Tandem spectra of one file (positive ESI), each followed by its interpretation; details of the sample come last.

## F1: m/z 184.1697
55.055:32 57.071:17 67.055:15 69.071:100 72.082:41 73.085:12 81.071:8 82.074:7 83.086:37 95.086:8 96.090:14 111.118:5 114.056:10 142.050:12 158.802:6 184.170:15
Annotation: Ion formula C11H22NO+; adduct and structure open. RT = 0.1 min.
Assigned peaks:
  m/z 55.055 C4H7+ loss of C7H15NO
  m/z 57.071 C4H9+ loss of C7H13NO
  m/z 67.055 C5H7+ loss of C6H15NO
  m/z 69.071 C5H9+ loss of C6H13NO
  m/z 72.082 C4H10N+ loss of C7H12O
  m/z 81.071 C6H9+ loss of C5H13NO
  m/z 83.086 C6H11+ loss of C5H11NO
  m/z 95.086 C7H11+ loss of C4H11NO
  m/z 111.118 C8H15+ loss of C3H7NO
  m/z 184.170 precursor

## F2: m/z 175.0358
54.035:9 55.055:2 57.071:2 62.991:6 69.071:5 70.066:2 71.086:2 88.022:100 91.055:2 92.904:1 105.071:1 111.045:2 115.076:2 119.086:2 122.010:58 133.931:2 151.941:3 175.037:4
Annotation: Ion formula C6H11N2S2+; adduct and structure open. RT = 2.6 min.
Assigned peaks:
  m/z 54.035 C3H4N+ loss of C3H7NS2
  m/z 69.071 C5H9+ loss of CH2N2S2
  m/z 88.022 C3H6NS+ loss of C3H5NS
  m/z 122.010 C3H8NS2+ loss of C3H3N
  m/z 175.037 precursor

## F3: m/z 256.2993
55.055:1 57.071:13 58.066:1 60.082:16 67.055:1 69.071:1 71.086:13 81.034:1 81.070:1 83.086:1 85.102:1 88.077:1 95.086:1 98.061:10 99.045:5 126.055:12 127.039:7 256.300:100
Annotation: Ion formula C17H38N+; adduct and structure open. RT = 2.9 min.
Assigned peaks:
  m/z 55.055 C4H7+
  m/z 57.071 C4H9+ loss of C13H29N
  m/z 69.071 C5H9+ loss of C12H29N
  m/z 71.086 C5H11+ loss of C12H27N
  m/z 83.086 C6H11+ loss of C11H27N
  m/z 85.102 C6H13+ loss of C11H25N
  m/z 256.300 precursor

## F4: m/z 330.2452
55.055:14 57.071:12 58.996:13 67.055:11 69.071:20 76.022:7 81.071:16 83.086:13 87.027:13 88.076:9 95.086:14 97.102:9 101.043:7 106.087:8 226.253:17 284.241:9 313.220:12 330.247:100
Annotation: Ion C18H36NO2S+, likely [M+H]+ of C18H35NO2S; structure open. Likely class: Carboxylic acids and derivatives. RT = 3.1 min.
Chance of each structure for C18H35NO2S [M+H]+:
  CCCCCCCCCCCCCCC1NC(C(=O)O)CS1 (in silico) (0.21)
  not listed (0.79)
Assigned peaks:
  m/z 55.055 C4H7+
  m/z 57.071 C4H9+
  m/z 58.996 C2H3S+
  m/z 67.055 C5H7+
  m/z 69.071 C5H9+
  m/z 76.022 C2H6NS+
  m/z 81.071 C6H9+
  m/z 83.086 C6H11+
  m/z 87.027 C4H7S+
  m/z 88.076 C4H10NO+
  m/z 95.086 C7H11+
  m/z 97.102 C7H13+
  m/z 101.043 C5H9S+
  m/z 106.087 C4H12NO2+
  m/z 226.253 C15H32N+ loss of C3H4O2S
  m/z 284.241 C17H34NS+ loss of CH2O2
  m/z 313.220 C18H33O2S+ loss of NH3
  m/z 330.247 precursor

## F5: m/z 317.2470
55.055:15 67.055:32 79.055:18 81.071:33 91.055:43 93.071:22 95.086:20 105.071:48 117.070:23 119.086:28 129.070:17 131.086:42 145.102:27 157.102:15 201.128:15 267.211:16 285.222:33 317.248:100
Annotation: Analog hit: FA 20:4;O | [M+H-H2O]+ | delta +14.0157 | +CH2. (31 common, 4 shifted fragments) That gives C21H33O2+. Suggests one more CH2 (methylated form or homolog). The formula is firmer than the structure. RT = 3.2 min.
Assigned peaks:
  m/z 55.055 C4H7+
  m/z 67.055 C5H7+
  m/z 79.055 C6H7+
  m/z 81.071 C6H9+
  m/z 91.055 C7H7+
  m/z 93.071 C7H9+
  m/z 95.086 C7H11+
  m/z 105.071 C8H9+
  m/z 117.070 C9H9+
  m/z 119.086 C9H11+ loss of C12H22O2
  m/z 129.070 C10H9+ loss of C11H24O2
  m/z 131.086 C10H11+ loss of C11H22O2
  m/z 145.102 C11H13+ loss of C10H20O2
  m/z 157.102 C12H13+ loss of C9H20O2
  m/z 201.128 C14H17O+ loss of C7H16O
  m/z 285.222 C20H29O+ loss of CH4O
  m/z 317.248 precursor

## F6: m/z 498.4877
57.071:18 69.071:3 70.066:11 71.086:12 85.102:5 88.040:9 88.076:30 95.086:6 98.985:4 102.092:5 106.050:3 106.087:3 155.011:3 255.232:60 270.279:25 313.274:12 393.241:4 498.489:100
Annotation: Precursor ion composition C31H64NO3+; no structure assigned. RT = 3.4 min.
Assigned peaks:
  m/z 57.071 C4H9+
  m/z 69.071 C5H9+
  m/z 70.066 C4H8N+
  m/z 71.086 C5H11+
  m/z 85.102 C6H13+
  m/z 88.040 C3H6NO2+
  m/z 88.076 C4H10NO+
  m/z 95.086 C7H11+
  m/z 102.092 C5H12NO+
  m/z 106.050 C3H8NO3+
  m/z 106.087 C4H12NO2+
  m/z 255.232 C16H31O2+
  m/z 270.279 C17H36NO+
  m/z 313.274 C19H37O3+ loss of C12H27N
  m/z 498.489 precursor

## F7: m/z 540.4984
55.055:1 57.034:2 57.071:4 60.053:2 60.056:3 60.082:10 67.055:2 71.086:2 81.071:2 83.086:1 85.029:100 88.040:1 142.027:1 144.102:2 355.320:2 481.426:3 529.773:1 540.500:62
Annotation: Level 3: CAR 26:0 | C33H65NO4 | [M+H]+. RT = 3.7 min.
Assigned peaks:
  m/z 60.082 C3H10N+
  m/z 85.029 C4H5O2+
  m/z 540.500 precursor

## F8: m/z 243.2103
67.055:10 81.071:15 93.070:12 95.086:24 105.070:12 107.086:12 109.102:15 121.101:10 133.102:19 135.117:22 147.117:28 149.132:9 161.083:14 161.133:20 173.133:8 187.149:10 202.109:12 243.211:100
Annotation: Ion formula C18H27+; adduct and structure open. RT = 3.9 min.
Assigned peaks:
  m/z 67.055 C5H7+ loss of C13H20
  m/z 81.071 C6H9+ loss of C12H18
  m/z 93.070 C7H9+ loss of C11H18
  m/z 95.086 C7H11+ loss of C11H16
  m/z 105.070 C8H9+ loss of C10H18
  m/z 107.086 C8H11+ loss of C10H16
  m/z 109.102 C8H13+ loss of C10H14
  m/z 121.101 C9H13+ loss of C9H14
  m/z 133.102 C10H13+ loss of C8H14
  m/z 135.117 C10H15+ loss of C8H12
  m/z 147.117 C11H15+ loss of C7H12
  m/z 149.132 C11H17+ loss of C7H10
  m/z 161.133 C12H17+ loss of C6H10
  m/z 173.133 C13H17+ loss of C5H10
  m/z 187.149 C14H19+ loss of C4H8
  m/z 243.211 precursor

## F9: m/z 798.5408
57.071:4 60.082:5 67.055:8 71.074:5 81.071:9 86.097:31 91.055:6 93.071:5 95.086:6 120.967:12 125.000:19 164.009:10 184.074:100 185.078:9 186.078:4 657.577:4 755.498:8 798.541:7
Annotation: Ion formula C45H78NNaO7P+; adduct and structure open. Likely class: Glycerophospholipids. Another ion of the same compound would help confirm this. RT = 5.4 min.
Assigned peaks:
  m/z 57.071 C4H9+
  m/z 60.082 C3H10N+
  m/z 67.055 C5H7+
  m/z 81.071 C6H9+
  m/z 86.097 C5H12N+
  m/z 91.055 C7H7+
  m/z 93.071 C7H9+
  m/z 95.086 C7H11+
  m/z 164.009 C2H8NNaO4P+
  m/z 798.541 precursor

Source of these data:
Sample origin: Mus musculus
Acquired on: Q Exactive Plus
Latitude and longitude as deposited: 35.19 N, 97.44 W
Treatment: uninfected control
Health: healthy
Method: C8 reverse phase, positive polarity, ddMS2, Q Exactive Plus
Material: lung tissue
Extract: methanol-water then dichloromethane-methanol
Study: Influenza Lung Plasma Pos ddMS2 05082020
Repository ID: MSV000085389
